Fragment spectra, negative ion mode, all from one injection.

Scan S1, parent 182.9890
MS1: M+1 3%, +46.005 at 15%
68.9954 100 CF3-
112.9851 85 C2F3O2- loss of CHF3
Result: The ion is C3HF6O2-. Confidence 1.00. Eluted at 8.8 min. CE 35.

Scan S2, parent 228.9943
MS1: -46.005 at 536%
68.9954 45 CF3-
92.9954 4 C3F3-
112.9852 100 C2F3O2-
182.9883 24 C3HF6O2- loss of CH2O2
Result: The ion is C4H3F6O4-. Confidence 0.99. Eluted at 8.8 min. CE 35.

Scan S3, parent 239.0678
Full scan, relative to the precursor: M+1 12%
102.9565 1
123.0325 2
140.9952 1
150.0558 2 C8H8NO2- loss of C2H3NO3
151.0762 5 C9H11O2- loss of CN2O3
154.9925 1
164.0713 1 C9H10NO2- loss of CHNO3
170.9870 2
176.0348 2 C9H6NO3- loss of CH5NO2
177.0426 5 C9H7NO3-•
178.0506 1 C9H8NO3- loss of CH3NO2
179.0710 3
194.0456 2 C9H8NO4- loss of CH3NO
195.1388 1
198.9822 1
198.9996 1
207.0404 36 C9H7N2O4- loss of CH4O
208.0613 1
209.0687 3
224.0434 1
239.0667 100 precursor
Result: The ion is C10H11N2O5-. Class: Phenols. Confidence 1.00. Eluted at 8.8 min. CE 35.

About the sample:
Organism or sample type: Homo sapiens
Mass spectrometer: Thermo Orbitrap Fusion Lumos Tribrid
Preparation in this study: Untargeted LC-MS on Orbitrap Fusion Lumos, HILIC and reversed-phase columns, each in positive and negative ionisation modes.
Method: reversed-phase negative mode
Material: pre-infusion CD19 CAR-T cells
Clinical group: leukemia
Sample: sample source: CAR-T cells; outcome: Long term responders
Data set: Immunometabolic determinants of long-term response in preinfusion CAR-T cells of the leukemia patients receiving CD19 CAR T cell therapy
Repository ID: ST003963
